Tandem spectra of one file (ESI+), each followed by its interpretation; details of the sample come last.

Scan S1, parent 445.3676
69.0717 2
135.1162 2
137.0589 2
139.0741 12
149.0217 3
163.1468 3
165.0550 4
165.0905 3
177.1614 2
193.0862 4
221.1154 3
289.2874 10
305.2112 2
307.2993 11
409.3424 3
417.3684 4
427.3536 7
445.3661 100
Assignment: Composition C29H49O3+; not identified further. tR 306 s.
Peak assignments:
- 135.1162 C10H15+
- 137.0589 C8H9O2+
- 139.0741 C8H11O2+
- 163.1468 C12H19+
- 165.0550 C9H9O3+
- 165.0905 C10H13O2+
- 193.0862 C11H13O3+
- 221.1154 C13H17O3+
- 289.2874 C21H37+
- 305.2112 C19H29O3+
- 307.2993 C21H39O+
- 427.3536 C29H47O2+ (H2O lost)
- 445.3661 precursor

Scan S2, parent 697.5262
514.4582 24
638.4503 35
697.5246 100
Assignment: Lipid SM 32:1;O2 (C37H75N2O6P, [M+Na]+); chains and positions are not fixed. tR 312 s.
Peak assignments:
- 638.4503 C34H66NNaO6P+ (C3H9N lost)
- 697.5246 precursor

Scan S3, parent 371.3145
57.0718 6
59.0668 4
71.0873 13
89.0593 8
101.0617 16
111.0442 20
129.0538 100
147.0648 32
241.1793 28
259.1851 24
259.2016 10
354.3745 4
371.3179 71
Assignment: Likely formula C22H42O4 ([M+H]+, ion C22H43O4+). Class: Fatty Acyls. tR 315 s.
Peak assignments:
- 111.0442 C6H7O2+
- 129.0538 C6H9O3+
- 147.0648 C6H11O4+
- 241.1793 C14H25O3+
- 371.3179 precursor
Structure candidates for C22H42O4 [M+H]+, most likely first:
- Di(2-ethylhexyl) adipate, CCCCC(CC)COC(=O)CCCCC(=O)OCC(CC)CCCC, p=0.30
- Dioctyl adipate, CCCCCCCCOC(=O)CCCCC(=O)OCCCCCCCC, p=0.12
- bis(6-methylheptyl) hexanedioate, CC(C)CCCCCOC(=O)CCCCC(=O)OCCCCCC(C)C, p=0.04
- not listed, p=0.54

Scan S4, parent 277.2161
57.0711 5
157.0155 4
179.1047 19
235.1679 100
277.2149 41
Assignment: Likely formula C18H28O2 ([M+H]+, ion C18H29O2+). tR 319 s.
Peak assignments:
- 57.0711 C4H9+
- 235.1679 C15H23O2+ (C3H6 lost)
- 277.2149 precursor

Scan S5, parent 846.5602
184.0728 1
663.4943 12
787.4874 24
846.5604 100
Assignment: Lipid PC 38:5;O (C46H82NO9P, [M+Na]+); chains and positions are not fixed. tR 323 s.
Peak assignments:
- 787.4874 C43H73NaO9P+ (C3H9N lost)
- 846.5604 precursor

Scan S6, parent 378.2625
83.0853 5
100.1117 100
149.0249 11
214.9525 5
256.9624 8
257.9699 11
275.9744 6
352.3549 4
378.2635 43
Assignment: Likely formula C22H35NO4 ([M+H]+, ion C22H36NO4+). Class: Benzene and substituted derivatives. tR 326 s.
Peak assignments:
- 83.0853 C6H11+
- 100.1117 C6H14N+
- 378.2635 precursor

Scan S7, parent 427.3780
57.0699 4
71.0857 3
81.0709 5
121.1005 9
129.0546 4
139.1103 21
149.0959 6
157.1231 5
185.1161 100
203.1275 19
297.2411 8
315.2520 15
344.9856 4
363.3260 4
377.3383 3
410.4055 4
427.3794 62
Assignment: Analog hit: Bis(2-ethylhexyl) nonanedioate | CCCCC(CC)COC(=O)CCCCCCCC(=O)OCC(CC)CCCC | [M+H]+ | delta +14.0157 | +CH2. (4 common, 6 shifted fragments) Ion C26H51O4+, neutral C26H50O4. The scaffold is a hypothesis. tR 331 s.
Peak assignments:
- 57.0699 C4H9+
- 71.0857 C5H11+
- 121.1005 C9H13+
- 129.0546 C6H9O3+
- 139.1103 C9H15O+
- 149.0959 C10H13O+
- 157.1231 C9H17O2+
- 185.1161 C10H17O3+
- 427.3794 precursor

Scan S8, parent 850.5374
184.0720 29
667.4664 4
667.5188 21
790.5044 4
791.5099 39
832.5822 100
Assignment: No annotation. tR 333 s.

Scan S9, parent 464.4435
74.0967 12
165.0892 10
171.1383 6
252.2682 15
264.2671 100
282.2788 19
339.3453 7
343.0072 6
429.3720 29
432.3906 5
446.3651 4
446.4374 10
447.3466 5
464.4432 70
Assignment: Level 3: Cer 18:1;O2/12:0 | C30H59NO3 | [M+H-H2O]+. Double-bond positions are not determined. tR 334 s.
Peak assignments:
- 74.0967 C4H12N+
- 171.1383 C10H19O2+
- 252.2682 C17H34N+
- 264.2671 C18H34N+
- 282.2788 C18H36NO+
- 446.4374 C30H56NO+ (H2O lost)
- 464.4432 precursor

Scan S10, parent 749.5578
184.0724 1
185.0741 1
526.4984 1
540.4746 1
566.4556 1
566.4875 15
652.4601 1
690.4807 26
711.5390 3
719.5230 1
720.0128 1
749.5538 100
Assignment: Likely formula C41H79N2O6P ([M+Na]+, ion C41H79N2NaO6P+). Class: Sphingolipids. tR 339 s.
Peak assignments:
- 690.4807 C38H70NNaO6P+ (C3H9N lost)
- 749.5538 precursor

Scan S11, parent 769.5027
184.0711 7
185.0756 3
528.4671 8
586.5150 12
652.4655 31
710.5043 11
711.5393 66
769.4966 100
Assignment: No confident match or formula. tR 340 s.

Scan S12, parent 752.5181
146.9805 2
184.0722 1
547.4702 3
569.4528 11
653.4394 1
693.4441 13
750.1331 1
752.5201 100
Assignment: Likely formula C40H76NO8P ([M+Na]+, ion C40H76NNaO8P+). Class: Glycerophospholipids. tR 345 s.
Peak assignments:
- 146.9805 C2H5NaO4P+
- 693.4441 C37H67NaO8P+ (C3H9N lost)
- 752.5201 precursor

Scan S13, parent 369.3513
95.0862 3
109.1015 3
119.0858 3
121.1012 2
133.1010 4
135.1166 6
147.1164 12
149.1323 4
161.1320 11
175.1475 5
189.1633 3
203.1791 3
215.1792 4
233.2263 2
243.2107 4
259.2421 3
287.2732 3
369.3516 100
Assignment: Composition C27H45+; not identified further. Class: Steroids and steroid derivatives. tR 360 s.
Peak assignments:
- 95.0862 C7H11+
- 109.1015 C8H13+
- 119.0858 C9H11+
- 121.1012 C9H13+
- 133.1010 C10H13+
- 135.1166 C10H15+
- 147.1164 C11H15+
- 149.1323 C11H17+
- 161.1320 C12H17+
- 175.1475 C13H19+
- 189.1633 C14H21+
- 203.1791 C15H23+
- 215.1792 C16H23+
- 233.2263 C17H29+
- 243.2107 C18H27+
- 259.2421 C19H31+
- 287.2732 C21H35+ (C6H10 lost)
- 369.3516 precursor

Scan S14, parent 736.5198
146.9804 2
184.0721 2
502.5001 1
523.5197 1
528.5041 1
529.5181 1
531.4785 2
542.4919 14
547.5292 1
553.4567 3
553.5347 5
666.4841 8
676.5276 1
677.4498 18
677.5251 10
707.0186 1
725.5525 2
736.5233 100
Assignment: Unassigned. tR 365 s.

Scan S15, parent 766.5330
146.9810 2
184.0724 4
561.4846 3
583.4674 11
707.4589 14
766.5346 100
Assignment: Likely formula C41H78NO8P ([M+Na]+, ion C41H78NNaO8P+). Class: Glycerophospholipids. tR 368 s.
Peak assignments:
- 146.9810 C2H5NaO4P+
- 707.4589 C38H69NaO8P+ (C3H9N lost)
- 766.5346 precursor

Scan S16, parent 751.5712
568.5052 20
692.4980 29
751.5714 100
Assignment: Lipid SM 36:2;O2 (C41H81N2O6P, [M+Na]+); chains and positions are not fixed. tR 371 s.
Peak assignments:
- 692.4980 C38H72NNaO6P+ (C3H9N lost)
- 751.5714 precursor

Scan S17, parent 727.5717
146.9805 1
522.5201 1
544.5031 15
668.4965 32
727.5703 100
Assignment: Likely formula C39H81N2O6P ([M+Na]+, ion C39H81N2NaO6P+). Class: Sphingolipids. tR 375 s.
Peak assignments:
- 522.5201 C34H68NO2+
- 668.4965 C36H72NNaO6P+ (C3H9N lost)
- 727.5703 precursor

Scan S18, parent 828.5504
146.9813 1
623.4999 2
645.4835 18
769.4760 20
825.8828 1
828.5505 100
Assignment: Likely formula C46H80NO8P ([M+Na]+, ion C46H80NNaO8P+). Class: Glycerophospholipids. tR 376 s.
Peak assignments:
- 769.4760 C43H71NaO8P+ (C3H9N lost)
- 828.5505 precursor

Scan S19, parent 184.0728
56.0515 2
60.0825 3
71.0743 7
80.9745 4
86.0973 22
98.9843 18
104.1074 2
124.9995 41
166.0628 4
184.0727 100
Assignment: Composition C5H15NO4P+; not identified further. tR 378 s.
Peak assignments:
- 80.9745 H2O3P+
- 86.0973 C5H12N+ (H3PO4 lost)
- 98.9843 H4O4P+ (C5H11N lost)
- 104.1074 C5H14NO+ (HPO3 lost)
- 124.9995 C2H6O4P+ (C3H9N lost)
- 166.0628 C5H13NO3P+ (H2O lost)
- 184.0727 precursor

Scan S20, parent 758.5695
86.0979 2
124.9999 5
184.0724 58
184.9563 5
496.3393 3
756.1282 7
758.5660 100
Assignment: PC 34:2, C42H80NO8P, [M+H]+; phosphatidylcholine by its class-specific fragments. Only the total of carbons and double bonds is known. tR 383 s.
Peak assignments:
- 124.9999 C2H6O4P+
- 184.0724 C5H15NO4P+
- 496.3393 C24H51NO7P+
- 758.5660 precursor

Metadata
Species: Ovis aries
Treatment: untreated control
Material: plasma
Dose: none
Study: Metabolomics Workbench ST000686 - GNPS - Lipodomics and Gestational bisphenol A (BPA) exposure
